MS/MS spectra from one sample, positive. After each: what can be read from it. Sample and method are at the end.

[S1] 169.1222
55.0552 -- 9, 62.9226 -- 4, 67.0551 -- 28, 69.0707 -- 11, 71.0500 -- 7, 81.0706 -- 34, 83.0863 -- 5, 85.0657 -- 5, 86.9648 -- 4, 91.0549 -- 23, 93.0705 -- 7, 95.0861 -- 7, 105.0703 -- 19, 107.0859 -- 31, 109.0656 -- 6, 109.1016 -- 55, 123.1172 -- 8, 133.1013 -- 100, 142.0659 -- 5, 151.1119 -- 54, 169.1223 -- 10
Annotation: Likely formula C10H16O2 ([M+H]+, ion C10H17O2+). Likely class: Lactones. Estimated probability 0.92. RT 6.5 min.
Peak assignments: 169.1223 = C10H17O2+ precursor; 151.1119 = C10H15O+ (loss of H2O); 133.1013 = C10H13+ (loss of 2 H2O); 123.1172 = C9H15+ (loss of CH2O2); 109.1016 = C8H13+ (loss of C2H4O2); 109.0656 = C7H9O+ (loss of C3H8O); 107.0859 = C8H11+ (loss of C2H6O2); 105.0703 = C8H9+ (loss of C2H8O2); 95.0861 = C7H11+ (loss of C3H6O2); 93.0705 = C7H9+ (loss of C3H8O2); 91.0549 = C7H7+ (loss of C3H10O2); 85.0657 = C5H9O+ (loss of C5H8O); 83.0863 = C6H11+ (loss of C4H6O2); 81.0706 = C6H9+ (loss of C4H8O2); 71.0500 = C4H7O+ (loss of C6H10O); 69.0707 = C5H9+; 67.0551 = C5H7+; 55.0552 = C4H7+

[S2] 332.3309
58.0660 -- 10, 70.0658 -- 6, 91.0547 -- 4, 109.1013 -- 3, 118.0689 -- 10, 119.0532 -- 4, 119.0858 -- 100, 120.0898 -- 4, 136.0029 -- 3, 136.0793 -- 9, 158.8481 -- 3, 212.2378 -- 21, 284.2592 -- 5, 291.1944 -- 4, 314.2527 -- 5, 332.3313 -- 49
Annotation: Likely formula C23H42N ([M]+, ion C23H42N+). Estimated probability 0.94. RT 6.6 min.
Ranked candidates for C23H42N [M]+: dodecyl-[(4-ethylphenyl)methyl]-dimethylazanium, CCCCCCCCCCCC[N+](C)(C)Cc1ccc(CC)cc1 (45%); CCCCCCCCCCCC[N+](C)(C)Cc1cc(C)cc(C)c1 (in silico) (4%); other (51%)
Peak assignments: 332.3313 = C23H42N+ precursor; 212.2378 = C14H30N+; 119.0858 = C9H11+; 91.0547 = C7H7+; 70.0658 = C4H8N+; 58.0660 = C3H8N+

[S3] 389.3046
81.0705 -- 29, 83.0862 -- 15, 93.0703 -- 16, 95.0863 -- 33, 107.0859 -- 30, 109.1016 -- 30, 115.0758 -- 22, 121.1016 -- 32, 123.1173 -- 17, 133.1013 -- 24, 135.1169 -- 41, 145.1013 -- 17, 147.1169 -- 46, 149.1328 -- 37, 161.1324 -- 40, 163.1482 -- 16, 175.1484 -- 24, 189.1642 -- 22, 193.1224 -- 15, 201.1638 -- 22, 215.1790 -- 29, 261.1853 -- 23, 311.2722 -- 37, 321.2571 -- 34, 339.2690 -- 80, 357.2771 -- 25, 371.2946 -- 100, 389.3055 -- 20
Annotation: Ion formula C25H41O3+; adduct and structure open. Estimated probability 1.00. RT 6.7 min.
Peak assignments: 389.3055 = C25H41O3+ precursor; 371.2946 = C25H39O2+ (loss of H2O); 339.2690 = C24H35O+ (loss of CH6O2); 261.1853 = C17H25O2+; 201.1638 = C15H21+; 193.1224 = C12H17O2+; 189.1642 = C14H21+; 175.1484 = C13H19+; 163.1482 = C12H19+; 161.1324 = C12H17+; 149.1328 = C11H17+; 147.1169 = C11H15+; 145.1013 = C11H13+; 135.1169 = C10H15+; 133.1013 = C10H13+; 123.1173 = C9H15+; 121.1016 = C9H13+; 115.0758 = C6H11O2+; 109.1016 = C8H13+; 107.0859 = C8H11+; 95.0863 = C7H11+; 93.0703 = C7H9+; 83.0862 = C6H11+; 81.0705 = C6H9+

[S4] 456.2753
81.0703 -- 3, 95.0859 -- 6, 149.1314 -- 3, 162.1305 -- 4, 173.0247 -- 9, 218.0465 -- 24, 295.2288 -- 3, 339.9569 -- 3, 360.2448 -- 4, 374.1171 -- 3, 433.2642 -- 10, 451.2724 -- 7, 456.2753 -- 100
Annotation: Likely formula C22H43NO5S ([M+Na]+, ion C22H43NNaO5S+). Likely class: Carboxylic acids and derivatives. Another ion of the same compound would help confirm this. Estimated probability 0.93. RT 6.7 min.
Peak assignments: 456.2753 = C22H43NNaO5S+ precursor; 218.0465 = C6H13NNaO4S+; 95.0859 = C7H11+; 81.0703 = C6H9+

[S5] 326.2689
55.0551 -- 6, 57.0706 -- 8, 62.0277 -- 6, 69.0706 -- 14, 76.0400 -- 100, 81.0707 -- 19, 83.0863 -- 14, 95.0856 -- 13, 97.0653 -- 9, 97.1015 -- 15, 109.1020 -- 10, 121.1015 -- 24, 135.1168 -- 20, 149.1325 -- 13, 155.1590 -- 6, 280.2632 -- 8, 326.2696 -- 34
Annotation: Ion formula C19H36NO3+; adduct and structure open. Likely class: Carboxylic acids and derivatives. Estimated probability 1.00. RT 6.8 min.
Peak assignments: 326.2696 = C19H36NO3+ precursor; 149.1325 = C11H17+; 135.1168 = C10H15+; 121.1015 = C9H13+; 109.1020 = C8H13+; 97.1015 = C7H13+; 97.0653 = C6H9O+; 95.0856 = C7H11+; 83.0863 = C6H11+; 81.0707 = C6H9+; 76.0400 = C2H6NO2+; 69.0706 = C5H9+; 57.0706 = C4H9+; 55.0551 = C4H7+

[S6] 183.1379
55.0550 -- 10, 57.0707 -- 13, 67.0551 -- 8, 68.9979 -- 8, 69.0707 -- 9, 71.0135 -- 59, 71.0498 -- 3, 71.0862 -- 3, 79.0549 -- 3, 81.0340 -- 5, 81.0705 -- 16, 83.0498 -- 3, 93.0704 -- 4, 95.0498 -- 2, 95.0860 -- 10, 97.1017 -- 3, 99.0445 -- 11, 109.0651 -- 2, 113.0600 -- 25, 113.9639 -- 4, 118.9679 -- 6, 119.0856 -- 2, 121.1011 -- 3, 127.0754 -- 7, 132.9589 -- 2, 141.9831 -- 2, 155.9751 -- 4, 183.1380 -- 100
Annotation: Likely formula C11H18O2 ([M+H]+, ion C11H19O2+). Estimated probability 0.95. RT 6.8 min.
Ranked candidates for C11H18O2 [M+H]+: 2-hexyl-2,3-dihydropyran-4-one, CCCCCCC1CC(=O)C=CO1 (18%); 4-hexyl-3-hydroxycyclopent-2-en-1-one, CCCCCCC1CC(=O)C=C1O (4%); 3-methyl-2-pentyl-2,3-dihydropyran-4-one, CCCCCC1OC=CC(=O)C1C (4%); 2-methyl-2-pentyl-3H-pyran-4-one, CCCCCC1(C)CC(=O)C=CO1 (4%); other (70%)
Peak assignments: 183.1380 = C11H19O2+ precursor; 127.0754 = C7H11O2+ (loss of C4H8); 121.1011 = C9H13+ (loss of C2H6O2); 113.0600 = C6H9O2+ (loss of C5H10); 99.0445 = C5H7O2+ (loss of C6H12); 97.1017 = C7H13+ (loss of C4H6O2); 95.0860 = C7H11+ (loss of C4H8O2); 93.0704 = C7H9+ (loss of C4H10O2); 83.0498 = C5H7O+; 81.0705 = C6H9+; 81.0340 = C5H5O+; 79.0549 = C6H7+; 71.0862 = C5H11+; 71.0498 = C4H7O+; 71.0135 = C3H3O2+; 69.0707 = C5H9+; 68.9979 = C3HO2+; 67.0551 = C5H7+; 57.0707 = C4H9+; 55.0550 = C4H7+

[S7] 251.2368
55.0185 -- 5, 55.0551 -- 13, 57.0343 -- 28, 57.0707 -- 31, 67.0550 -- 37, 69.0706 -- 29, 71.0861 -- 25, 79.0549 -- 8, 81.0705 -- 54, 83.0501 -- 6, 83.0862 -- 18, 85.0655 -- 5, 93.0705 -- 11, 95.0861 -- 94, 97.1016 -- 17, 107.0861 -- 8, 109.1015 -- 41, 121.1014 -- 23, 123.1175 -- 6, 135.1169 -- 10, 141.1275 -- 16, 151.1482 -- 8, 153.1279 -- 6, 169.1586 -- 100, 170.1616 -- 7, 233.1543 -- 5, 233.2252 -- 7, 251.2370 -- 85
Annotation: Ion formula C17H31O+; adduct and structure open. Estimated probability 1.00. RT 6.8 min.
Peak assignments: 251.2370 = C17H31O+ precursor; 169.1586 = C11H21O+ (loss of C6H10); 153.1279 = C10H17O+ (loss of C7H14); 151.1482 = C11H19+; 141.1275 = C9H17O+; 135.1169 = C10H15+; 123.1175 = C9H15+; 121.1014 = C9H13+; 109.1015 = C8H13+; 107.0861 = C8H11+; 97.1016 = C7H13+; 95.0861 = C7H11+; 93.0705 = C7H9+; 85.0655 = C5H9O+; 83.0862 = C6H11+; 83.0501 = C5H7O+; 81.0705 = C6H9+; 79.0549 = C6H7+; 71.0861 = C5H11+; 69.0706 = C5H9+; 67.0550 = C5H7+; 57.0707 = C4H9+; 57.0343 = C3H5O+; 55.0551 = C4H7+; 55.0185 = C3H3O+

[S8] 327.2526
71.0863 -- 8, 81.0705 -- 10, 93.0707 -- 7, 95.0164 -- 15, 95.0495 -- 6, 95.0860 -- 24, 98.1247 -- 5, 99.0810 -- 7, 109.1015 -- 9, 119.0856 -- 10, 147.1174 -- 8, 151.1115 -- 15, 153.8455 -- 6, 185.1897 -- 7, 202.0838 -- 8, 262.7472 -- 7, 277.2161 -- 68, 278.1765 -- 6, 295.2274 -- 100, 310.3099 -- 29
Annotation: Likely formula C19H34O4 ([M+H]+, ion C19H35O4+). Estimated probability 0.95. RT 6.9 min.
Ranked candidates for C19H34O4 [M+H]+: methyl 10,13-dioxooctadecanoate, CCCCCC(=O)CCC(=O)CCCCCCCCC(=O)OC (5%); dimethyl heptadec-8-enedioate, COC(=O)CCCCCCC=CCCCCCCCC(=O)OC (4%); methyl 9,12-dioxooctadecanoate, CCCCCCC(=O)CCC(=O)CCCCCCCC(=O)OC (3%); other (88%)
Peak assignments: 295.2274 = C18H31O3+ (loss of CH4O); 277.2161 = C18H29O2+ (loss of CH6O2); 185.1897 = C12H25O+; 151.1115 = C10H15O+; 147.1174 = C11H15+; 119.0856 = C9H11+; 109.1015 = C8H13+; 99.0810 = C6H11O+; 95.0860 = C7H11+; 95.0495 = C6H7O+; 93.0707 = C7H9+; 81.0705 = C6H9+; 71.0863 = C5H11+

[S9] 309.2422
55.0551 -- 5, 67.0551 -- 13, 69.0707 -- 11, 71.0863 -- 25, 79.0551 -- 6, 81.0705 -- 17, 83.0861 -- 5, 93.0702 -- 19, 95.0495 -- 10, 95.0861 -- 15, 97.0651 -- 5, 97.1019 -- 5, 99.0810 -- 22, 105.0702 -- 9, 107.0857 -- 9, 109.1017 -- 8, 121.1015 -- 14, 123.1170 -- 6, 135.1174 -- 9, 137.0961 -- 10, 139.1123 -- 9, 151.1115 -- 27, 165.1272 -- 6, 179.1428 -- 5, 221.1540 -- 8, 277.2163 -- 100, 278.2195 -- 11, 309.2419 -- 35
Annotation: Ion formula C19H33O3+; adduct and structure open. Estimated probability 1.00. RT 6.9 min.
Peak assignments: 309.2419 = C19H33O3+ precursor; 277.2163 = C18H29O2+ (loss of CH4O); 221.1540 = C14H21O2+ (loss of C5H12O); 179.1428 = C12H19O+; 165.1272 = C11H17O+; 151.1115 = C10H15O+; 139.1123 = C9H15O+; 137.0961 = C9H13O+; 135.1174 = C10H15+; 123.1170 = C9H15+; 121.1015 = C9H13+; 109.1017 = C8H13+; 107.0857 = C8H11+; 105.0702 = C8H9+; 99.0810 = C6H11O+; 97.1019 = C7H13+; 97.0651 = C6H9O+; 95.0861 = C7H11+; 95.0495 = C6H7O+; 93.0702 = C7H9+; 83.0861 = C6H11+; 81.0705 = C6H9+; 79.0551 = C6H7+; 71.0863 = C5H11+; 69.0707 = C5H9+; 67.0551 = C5H7+; 55.0551 = C4H7+

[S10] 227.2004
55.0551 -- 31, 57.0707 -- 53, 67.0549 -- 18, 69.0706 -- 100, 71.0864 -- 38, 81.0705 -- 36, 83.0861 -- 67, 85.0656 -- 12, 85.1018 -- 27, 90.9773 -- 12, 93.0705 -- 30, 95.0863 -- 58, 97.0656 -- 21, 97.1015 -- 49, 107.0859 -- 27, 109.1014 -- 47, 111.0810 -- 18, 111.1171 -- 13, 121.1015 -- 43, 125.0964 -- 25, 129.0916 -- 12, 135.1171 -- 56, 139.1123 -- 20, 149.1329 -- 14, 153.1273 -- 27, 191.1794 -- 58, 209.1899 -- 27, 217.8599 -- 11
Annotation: Ion formula C14H27O2+; adduct and structure open. Estimated probability 1.00. RT 6.9 min.
Peak assignments: 209.1899 = C14H25O+ (loss of H2O); 191.1794 = C14H23+ (loss of 2 H2O); 153.1273 = C10H17O+ (loss of C4H10O); 149.1329 = C11H17+ (loss of C3H10O2); 139.1123 = C9H15O+ (loss of C5H12O); 129.0916 = C7H13O2+ (loss of C7H14); 125.0964 = C8H13O+; 121.1015 = C9H13+; 111.1171 = C8H15+; 111.0810 = C7H11O+; 109.1014 = C8H13+; 107.0859 = C8H11+; 97.1015 = C7H13+; 97.0656 = C6H9O+; 95.0863 = C7H11+; 93.0705 = C7H9+; 85.1018 = C6H13+; 85.0656 = C5H9O+; 83.0861 = C6H11+; 81.0705 = C6H9+; 71.0864 = C5H11+; 69.0706 = C5H9+; 67.0549 = C5H7+; 57.0707 = C4H9+; 55.0551 = C4H7+

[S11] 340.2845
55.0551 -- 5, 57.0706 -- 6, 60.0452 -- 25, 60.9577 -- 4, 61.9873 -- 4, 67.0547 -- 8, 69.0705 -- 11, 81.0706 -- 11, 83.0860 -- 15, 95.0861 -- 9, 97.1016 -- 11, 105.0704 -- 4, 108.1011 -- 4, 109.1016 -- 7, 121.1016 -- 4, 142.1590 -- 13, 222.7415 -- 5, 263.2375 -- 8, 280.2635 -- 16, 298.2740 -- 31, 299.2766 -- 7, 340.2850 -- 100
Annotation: Ion formula C20H38NO3+; adduct and structure open. Estimated probability 1.00. RT 7.2 min.
Peak assignments: 340.2850 = C20H38NO3+ precursor; 298.2740 = C18H36NO2+ (loss of C2H2O); 280.2635 = C18H34NO+ (loss of C2H4O2); 263.2375 = C18H31O+ (loss of C2H7NO2); 142.1590 = C9H20N+; 121.1016 = C9H13+; 109.1016 = C8H13+; 105.0704 = C8H9+; 97.1016 = C7H13+; 95.0861 = C7H11+; 83.0860 = C6H11+; 81.0706 = C6H9+; 69.0705 = C5H9+; 67.0547 = C5H7+; 60.0452 = C2H6NO+; 57.0706 = C4H9+; 55.0551 = C4H7+

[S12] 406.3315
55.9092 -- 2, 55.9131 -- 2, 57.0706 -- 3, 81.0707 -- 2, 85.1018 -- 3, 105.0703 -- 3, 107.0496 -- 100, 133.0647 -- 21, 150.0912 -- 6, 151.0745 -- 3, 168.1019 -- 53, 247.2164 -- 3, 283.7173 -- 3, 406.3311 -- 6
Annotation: Likely formula C25H43NO3 ([M+H]+, ion C25H44NO3+). Estimated probability 0.99. RT 7.3 min.
Ranked candidates for C25H43NO3 [M+H]+: CCCCCCCCCCCCCCCC(=O)NC(CO)Cc1ccc(O)cc1 (in silico) (17%); other (83%)
Peak assignments: 406.3311 = C25H44NO3+ precursor; 168.1019 = C9H14NO2+; 150.0912 = C9H12NO+; 133.0647 = C9H9O+; 107.0496 = C7H7O+

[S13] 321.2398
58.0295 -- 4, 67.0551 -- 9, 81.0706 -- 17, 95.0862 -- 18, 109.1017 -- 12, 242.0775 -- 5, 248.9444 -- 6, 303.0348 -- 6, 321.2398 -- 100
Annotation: Ion formula C18H34NaO3+; adduct and structure open. Another ion of the same compound would help confirm this. Estimated probability 0.90. RT 7.7 min.
Peak assignments: 321.2398 = C18H34NaO3+ precursor; 109.1017 = C8H13+; 95.0862 = C7H11+; 81.0706 = C6H9+; 67.0551 = C5H7+

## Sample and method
Source: Rattus norvegicus
Instrument: Q Exactive
Method: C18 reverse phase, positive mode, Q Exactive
Material: feces
Treatment: prebiotic diet (GOS and polydextrose)
Strain: Sprague Dawley
Latitude and longitude as deposited: 42.06 N, 87.67 W
Extract: methanol-water methanol-water (1:1)
Time: time point 2
Study: ONR Primary - Stool and Plasma
Tags: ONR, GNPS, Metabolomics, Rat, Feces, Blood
